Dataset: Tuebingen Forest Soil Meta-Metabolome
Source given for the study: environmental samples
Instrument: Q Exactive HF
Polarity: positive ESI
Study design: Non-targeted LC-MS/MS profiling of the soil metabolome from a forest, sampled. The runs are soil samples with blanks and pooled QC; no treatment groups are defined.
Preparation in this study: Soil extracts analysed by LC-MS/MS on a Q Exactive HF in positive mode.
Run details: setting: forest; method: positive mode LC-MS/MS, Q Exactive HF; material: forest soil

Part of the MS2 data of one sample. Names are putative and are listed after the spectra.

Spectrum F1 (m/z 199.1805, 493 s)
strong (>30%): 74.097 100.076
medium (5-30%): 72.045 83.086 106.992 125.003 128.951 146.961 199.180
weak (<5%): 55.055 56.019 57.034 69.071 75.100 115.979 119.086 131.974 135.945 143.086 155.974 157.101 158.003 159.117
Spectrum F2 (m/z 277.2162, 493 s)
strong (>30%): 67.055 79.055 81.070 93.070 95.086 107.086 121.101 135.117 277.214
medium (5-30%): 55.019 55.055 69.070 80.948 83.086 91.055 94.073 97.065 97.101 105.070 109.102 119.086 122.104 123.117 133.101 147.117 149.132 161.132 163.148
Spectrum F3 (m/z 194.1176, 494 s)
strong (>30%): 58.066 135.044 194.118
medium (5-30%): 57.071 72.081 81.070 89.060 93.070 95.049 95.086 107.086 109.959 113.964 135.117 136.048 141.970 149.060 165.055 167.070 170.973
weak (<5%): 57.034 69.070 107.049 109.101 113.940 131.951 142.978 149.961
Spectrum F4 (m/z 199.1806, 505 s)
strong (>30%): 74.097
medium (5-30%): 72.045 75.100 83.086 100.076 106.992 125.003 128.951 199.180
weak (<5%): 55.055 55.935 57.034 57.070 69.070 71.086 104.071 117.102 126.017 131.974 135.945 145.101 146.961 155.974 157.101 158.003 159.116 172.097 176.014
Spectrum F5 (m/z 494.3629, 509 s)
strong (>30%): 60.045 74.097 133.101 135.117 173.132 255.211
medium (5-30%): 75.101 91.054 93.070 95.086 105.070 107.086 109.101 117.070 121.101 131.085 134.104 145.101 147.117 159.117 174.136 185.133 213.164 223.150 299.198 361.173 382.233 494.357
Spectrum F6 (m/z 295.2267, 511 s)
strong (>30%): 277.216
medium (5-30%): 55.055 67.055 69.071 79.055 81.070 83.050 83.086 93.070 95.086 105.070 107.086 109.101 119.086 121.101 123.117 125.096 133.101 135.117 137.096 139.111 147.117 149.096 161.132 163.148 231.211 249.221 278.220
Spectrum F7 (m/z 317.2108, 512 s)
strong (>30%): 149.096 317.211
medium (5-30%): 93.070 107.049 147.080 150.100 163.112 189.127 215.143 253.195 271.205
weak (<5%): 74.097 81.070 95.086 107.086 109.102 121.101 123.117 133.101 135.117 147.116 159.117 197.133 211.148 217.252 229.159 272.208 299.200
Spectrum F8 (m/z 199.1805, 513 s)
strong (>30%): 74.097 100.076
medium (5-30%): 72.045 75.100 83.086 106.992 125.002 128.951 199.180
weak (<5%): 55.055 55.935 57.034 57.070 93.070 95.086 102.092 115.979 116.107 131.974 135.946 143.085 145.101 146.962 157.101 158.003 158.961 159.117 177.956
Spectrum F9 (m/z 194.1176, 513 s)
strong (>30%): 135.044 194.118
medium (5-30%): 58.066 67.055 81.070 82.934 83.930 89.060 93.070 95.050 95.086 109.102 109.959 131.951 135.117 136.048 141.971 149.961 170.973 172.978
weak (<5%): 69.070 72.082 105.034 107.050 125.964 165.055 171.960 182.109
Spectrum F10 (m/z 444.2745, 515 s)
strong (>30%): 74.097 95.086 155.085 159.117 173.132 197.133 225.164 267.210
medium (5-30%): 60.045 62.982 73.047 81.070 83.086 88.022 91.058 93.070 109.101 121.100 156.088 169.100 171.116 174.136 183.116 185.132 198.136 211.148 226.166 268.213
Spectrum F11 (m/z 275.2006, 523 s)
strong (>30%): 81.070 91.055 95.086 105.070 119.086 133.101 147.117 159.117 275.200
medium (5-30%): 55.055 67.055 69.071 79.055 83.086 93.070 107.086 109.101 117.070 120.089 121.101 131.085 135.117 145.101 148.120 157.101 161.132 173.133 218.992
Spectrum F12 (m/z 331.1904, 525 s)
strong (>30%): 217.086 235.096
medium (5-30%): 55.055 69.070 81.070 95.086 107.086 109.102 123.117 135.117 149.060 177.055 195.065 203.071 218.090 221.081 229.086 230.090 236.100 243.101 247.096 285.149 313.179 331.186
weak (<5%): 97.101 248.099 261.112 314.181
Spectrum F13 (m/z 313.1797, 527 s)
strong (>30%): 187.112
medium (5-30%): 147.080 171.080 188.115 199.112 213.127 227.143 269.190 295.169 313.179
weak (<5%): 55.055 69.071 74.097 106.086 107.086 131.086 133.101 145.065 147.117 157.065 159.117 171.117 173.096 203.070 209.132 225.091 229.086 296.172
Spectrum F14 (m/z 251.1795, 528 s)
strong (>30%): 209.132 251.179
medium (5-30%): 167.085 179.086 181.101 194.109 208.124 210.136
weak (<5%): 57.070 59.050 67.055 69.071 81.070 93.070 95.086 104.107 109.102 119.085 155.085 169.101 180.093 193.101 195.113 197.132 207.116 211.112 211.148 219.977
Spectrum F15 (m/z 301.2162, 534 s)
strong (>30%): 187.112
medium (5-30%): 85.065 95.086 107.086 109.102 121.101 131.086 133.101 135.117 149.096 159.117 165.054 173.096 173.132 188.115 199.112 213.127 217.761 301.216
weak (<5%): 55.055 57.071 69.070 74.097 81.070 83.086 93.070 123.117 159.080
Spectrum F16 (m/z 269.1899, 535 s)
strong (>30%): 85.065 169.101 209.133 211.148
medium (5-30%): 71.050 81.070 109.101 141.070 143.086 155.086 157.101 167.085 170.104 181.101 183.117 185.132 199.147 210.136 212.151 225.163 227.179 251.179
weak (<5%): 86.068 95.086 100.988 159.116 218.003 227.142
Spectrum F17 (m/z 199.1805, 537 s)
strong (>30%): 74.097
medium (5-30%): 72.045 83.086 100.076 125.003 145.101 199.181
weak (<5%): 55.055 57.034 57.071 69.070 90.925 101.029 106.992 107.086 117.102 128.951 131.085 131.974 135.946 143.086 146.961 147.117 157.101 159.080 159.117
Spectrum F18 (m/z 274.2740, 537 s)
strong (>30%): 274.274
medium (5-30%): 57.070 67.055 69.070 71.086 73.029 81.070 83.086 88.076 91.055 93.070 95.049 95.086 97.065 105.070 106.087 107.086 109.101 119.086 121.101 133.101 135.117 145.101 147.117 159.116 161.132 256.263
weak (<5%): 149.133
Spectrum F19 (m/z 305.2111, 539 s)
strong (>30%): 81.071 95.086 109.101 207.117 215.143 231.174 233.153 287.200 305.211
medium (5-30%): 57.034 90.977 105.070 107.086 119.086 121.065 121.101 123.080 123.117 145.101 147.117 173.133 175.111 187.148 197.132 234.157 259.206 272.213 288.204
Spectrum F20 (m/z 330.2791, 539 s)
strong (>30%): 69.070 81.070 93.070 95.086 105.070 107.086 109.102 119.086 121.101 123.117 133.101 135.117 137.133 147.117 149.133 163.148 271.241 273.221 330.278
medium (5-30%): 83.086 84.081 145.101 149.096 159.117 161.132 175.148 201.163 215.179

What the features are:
F1 (199.1805): Ion C11H23N2O+, likely [M+H]+ of C11H22N2O; structure open. Likely class: Organic carbonic acids and derivatives.
Structure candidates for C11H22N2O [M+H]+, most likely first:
3-cyclohexyl-1,1-diethylurea, CCN(CC)C(=O)NC1CCCCC1, p=45%
none of these, p=55%
Fragment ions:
57.034: C3H5O+
72.045: C3H6NO+
74.097: C4H12N+
83.086: C6H11+
100.076: C5H10NO+ (loss of C6H13N)
199.180: precursor
F2 (277.2162): Composition C18H29O2+; not identified further.
Fragment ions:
55.019: C3H3O+
55.055: C4H7+
67.055: C5H7+
69.070: C5H9+
79.055: C6H7+
81.070: C6H9+
83.086: C6H11+
91.055: C7H7+
93.070: C7H9+
95.086: C7H11+
97.065: C6H9O+
97.101: C7H13+
105.070: C8H9+
107.086: C8H11+
109.102: C8H13+
119.086: C9H11+
123.117: C9H15+
135.117: C10H15+
147.117: C11H15+
149.132: C11H17+
161.132: C12H17+
163.148: C12H19+
277.214: precursor
F3 (194.1176): Composition C11H16NO2+; not identified further.
Fragment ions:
57.034: C3H5O+
57.071: C4H9+
58.066: C3H8N+
69.070: C5H9+
72.081: C4H10N+
81.070: C6H9+
93.070: C7H9+
95.049: C6H7O+ (loss of C5H9NO)
95.086: C7H11+ (loss of C4H5NO2)
107.049: C7H7O+ (loss of C4H9NO)
107.086: C8H11+ (loss of C3H5NO2)
109.101: C8H13+ (loss of C3H3NO2)
135.044: C8H7O2+ (loss of C3H9N)
135.117: C10H15+ (loss of CHNO2)
149.060: C9H9O2+ (loss of C2H7N)
194.118: precursor
F4 (199.1806): Ion C11H23N2O+, likely [M+H]+ of C11H22N2O; structure open. Likely class: Organic carbonic acids and derivatives.
Structure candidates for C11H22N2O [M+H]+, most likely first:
3-cyclohexyl-1,1-diethylurea, CCN(CC)C(=O)NC1CCCCC1, p=45%
none of these, p=55%
Fragment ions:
55.055: C4H7+
57.034: C3H5O+
69.070: C5H9+
72.045: C3H6NO+
74.097: C4H12N+
83.086: C6H11+
100.076: C5H10NO+ (loss of C6H13N)
199.180: precursor
F5 (494.3629): Composition C32H48NO3+; not identified further. This ion alone may not settle the call.
Fragment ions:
60.045: C2H6NO+
74.097: C4H12N+
91.054: C7H7+
93.070: C7H9+
95.086: C7H11+
105.070: C8H9+
107.086: C8H11+
109.101: C8H13+
117.070: C9H9+
131.085: C10H11+
135.117: C10H15+
145.101: C11H13+
147.117: C11H15+
159.117: C12H15+
173.132: C13H17+
185.133: C14H17+
213.164: C16H21+
255.211: C19H27+
F6 (295.2267): Composition C18H31O3+; not identified further.
Fragment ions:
55.055: C4H7+
67.055: C5H7+
69.071: C5H9+
79.055: C6H7+
81.070: C6H9+
83.050: C5H7O+
83.086: C6H11+
93.070: C7H9+
95.086: C7H11+
105.070: C8H9+
107.086: C8H11+
109.101: C8H13+
119.086: C9H11+
123.117: C9H15+
125.096: C8H13O+
135.117: C10H15+
137.096: C9H13O+
139.111: C9H15O+
147.117: C11H15+
149.096: C10H13O+
161.132: C12H17+
163.148: C12H19+
231.211: C17H27+ (loss of CH2O2 + H2O)
249.221: C17H29O+ (loss of CH2O2)
277.216: C18H29O2+ (loss of H2O)
F7 (317.2108): Ion C20H29O3+, likely [M+H]+ of C20H28O3; structure open. Likely class: Prenol lipids.
Structure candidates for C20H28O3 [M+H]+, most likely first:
CC(C)C1C=CC2=C(CCC3C(C)(C(=O)O)CCCC23C)C1=O, p=31%
C=CC1(C)CC2CCC3C(C)(C(=O)O)CCCC3(C)C2=CC1=O, p=13%
CC(C)C1=CC2=CCC3C(C)(C(=O)O)CCCC3(C)C2CC1=O, p=11%
C=C1C(=O)C23CCC1CC2C1(C)CCCC(C)(C(=O)O)C1CC3, p=7%
CC1=CC23CCC4C(C)(C(=O)O)CCCC4(C)C2CC1C(=O)C3, p=4%
none of these, p=34%
Fragment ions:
81.070: C6H9+
93.070: C7H9+
95.086: C7H11+
107.049: C7H7O+
107.086: C8H11+
109.102: C8H13+
123.117: C9H15+
135.117: C10H15+
147.080: C10H11O+
147.116: C11H15+
149.096: C10H13O+
159.117: C12H15+
163.112: C11H15O+
189.127: C13H17O+
197.133: C15H17+
211.148: C16H19+
215.143: C15H19O+
229.159: C16H21O+ (loss of C4H8O2)
253.195: C19H25+ (loss of CH2O2 + H2O)
271.205: C19H27O+ (loss of CH2O2)
317.211: precursor
F8 (199.1805): Ion C11H23N2O+, likely [M+H]+ of C11H22N2O; structure open. Likely class: Organic carbonic acids and derivatives.
Structure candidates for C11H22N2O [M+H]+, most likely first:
3-cyclohexyl-1,1-diethylurea, CCN(CC)C(=O)NC1CCCCC1, p=45%
none of these, p=55%
Fragment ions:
55.055: C4H7+
57.070: C4H9+
72.045: C3H6NO+
74.097: C4H12N+
83.086: C6H11+
100.076: C5H10NO+ (loss of C6H13N)
199.180: precursor
F9 (194.1176): Composition C11H16NO2+; not identified further.
Fragment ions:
58.066: C3H8N+
67.055: C5H7+
69.070: C5H9+
72.082: C4H10N+
81.070: C6H9+
93.070: C7H9+
95.050: C6H7O+ (loss of C5H9NO)
95.086: C7H11+ (loss of C4H5NO2)
105.034: C7H5O+ (loss of C4H11NO)
107.050: C7H7O+ (loss of C4H9NO)
109.102: C8H13+ (loss of C3H3NO2)
135.044: C8H7O2+ (loss of C3H9N)
135.117: C10H15+ (loss of CHNO2)
194.118: precursor
F10 (444.2745): Composition C26H38NO5+; not identified further.
Fragment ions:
60.045: C2H6NO+
74.097: C4H12N+
81.070: C6H9+
83.086: C6H11+
93.070: C7H9+
95.086: C7H11+
109.101: C8H13+
155.085: C12H11+
159.117: C12H15+
173.132: C13H17+
185.132: C14H17+
197.133: C15H17+
211.148: C16H19+
225.164: C17H21+
F11 (275.2006): Composition C18H27O2+; not identified further. Likely class: Fatty Acyls.
Fragment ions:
55.055: C4H7+
67.055: C5H7+
69.071: C5H9+
79.055: C6H7+
81.070: C6H9+
83.086: C6H11+
91.055: C7H7+
93.070: C7H9+
95.086: C7H11+
105.070: C8H9+
107.086: C8H11+
109.101: C8H13+
117.070: C9H9+
119.086: C9H11+
131.085: C10H11+
135.117: C10H15+
145.101: C11H13+
147.117: C11H15+
157.101: C12H13+
159.117: C12H15+
161.132: C12H17+
173.133: C13H17+
275.200: precursor
F12 (331.1904): Composition C20H27O4+; not identified further.
Fragment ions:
55.055: C4H7+
69.070: C5H9+
81.070: C6H9+
95.086: C7H11+
107.086: C8H11+
109.102: C8H13+
123.117: C9H15+
135.117: C10H15+
149.060: C9H9O2+
177.055: C10H9O3+
195.065: C10H11O4+
203.071: C12H11O3+
217.086: C13H13O3+
221.081: C12H13O4+
229.086: C14H13O3+
235.096: C13H15O4+ (loss of C7H12)
243.101: C15H15O3+ (loss of C5H12O)
247.096: C14H15O4+ (loss of C6H12)
285.149: C18H21O3+ (loss of C2H6O)
F13 (313.1797): Composition C20H25O3+; not identified further.
Fragment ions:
131.086: C10H11+
145.065: C10H9O+
147.080: C10H11O+
171.080: C12H11O+
187.112: C13H15O+
199.112: C14H15O+
213.127: C15H17O+
227.143: C16H19O+ (loss of C4H6O2)
269.190: C19H25O+ (loss of CO2)
295.169: C20H23O2+ (loss of H2O)
313.179: precursor
F14 (251.1795): Composition C19H23+; not identified further.
Fragment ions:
81.070: C6H9+
95.086: C7H11+
155.085: C12H11+ (loss of C7H12)
167.085: C13H11+ (loss of C6H12)
179.086: C14H11+ (loss of C5H12)
181.101: C14H13+ (loss of C5H10)
209.132: C16H17+ (loss of C3H6)
251.179: precursor
F15 (301.2162): Composition C20H29O2+; not identified further. Likely class: Prenol lipids.
Fragment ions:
55.055: C4H7+
57.071: C4H9+
69.070: C5H9+
81.070: C6H9+
83.086: C6H11+
85.065: C5H9O+
93.070: C7H9+
95.086: C7H11+
107.086: C8H11+
109.102: C8H13+
123.117: C9H15+
131.086: C10H11+
135.117: C10H15+
149.096: C10H13O+
159.080: C11H11O+
159.117: C12H15+
173.096: C12H13O+
173.132: C13H17+
187.112: C13H15O+
199.112: C14H15O+
213.127: C15H17O+ (loss of C5H12O)
301.216: precursor
F16 (269.1899): Composition C19H25O+; not identified further. Possibly formed in the source.
Fragment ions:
71.050: C4H7O+
81.070: C6H9+
85.065: C5H9O+
95.086: C7H11+
109.101: C8H13+
141.070: C11H9+
143.086: C11H11+
155.086: C12H11+
157.101: C12H13+
167.085: C13H11+
169.101: C13H13+
181.101: C14H13+ (loss of C5H12O)
183.117: C14H15+ (loss of C5H10O)
185.132: C14H17+ (loss of C5H8O)
209.133: C16H17+ (loss of C3H8O)
211.148: C16H19+ (loss of C3H6O)
227.179: C17H23+ (loss of C2H2O)
251.179: C19H23+ (loss of H2O)
F17 (199.1805): Ion C11H23N2O+, likely [M+H]+ of C11H22N2O; structure open. Likely class: Organic carbonic acids and derivatives.
Structure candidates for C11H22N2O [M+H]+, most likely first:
3-cyclohexyl-1,1-diethylurea, CCN(CC)C(=O)NC1CCCCC1, p=45%
none of these, p=55%
Fragment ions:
57.034: C3H5O+
72.045: C3H6NO+
74.097: C4H12N+
83.086: C6H11+
100.076: C5H10NO+ (loss of C6H13N)
199.181: precursor
F18 (274.2740): Composition C16H36NO2+; not identified further.
Fragment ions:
57.070: C4H9+
67.055: C5H7+
69.070: C5H9+
71.086: C5H11+
73.029: C3H5O2+
81.070: C6H9+
83.086: C6H11+
93.070: C7H9+
95.086: C7H11+
97.065: C6H9O+
107.086: C8H11+
109.101: C8H13+
135.117: C10H15+
149.133: C11H17+
256.263: C16H34NO+ (loss of H2O)
274.274: precursor
F19 (305.2111): Composition C19H29O3+; not identified further.
Fragment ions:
57.034: C3H5O+
81.071: C6H9+
95.086: C7H11+
105.070: C8H9+
107.086: C8H11+
109.101: C8H13+
119.086: C9H11+
121.065: C8H9O+
123.080: C8H11O+
123.117: C9H15+
145.101: C11H13+
147.117: C11H15+
173.133: C13H17+
175.111: C12H15O+
187.148: C14H19+
207.117: C16H15+ (loss of C3H14O3)
215.143: C15H19O+ (loss of C4H10O2)
231.174: C16H23O+ (loss of C3H6O2)
233.153: C15H21O2+ (loss of C4H8O)
259.206: C18H27O+ (loss of CH2O2)
305.211: precursor
F20 (330.2791): Composition C22H36NO+; not identified further. Likely class: Prenol lipids.
Fragment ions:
69.070: C5H9+
81.070: C6H9+
83.086: C6H11+
84.081: C5H10N+
93.070: C7H9+
95.086: C7H11+
105.070: C8H9+
107.086: C8H11+
109.102: C8H13+
119.086: C9H11+
123.117: C9H15+
135.117: C10H15+
137.133: C10H17+
145.101: C11H13+
147.117: C11H15+
149.096: C10H13O+
149.133: C11H17+
159.117: C12H15+
161.132: C12H17+
163.148: C12H19+
175.148: C13H19+
201.163: C15H21+
330.278: precursor
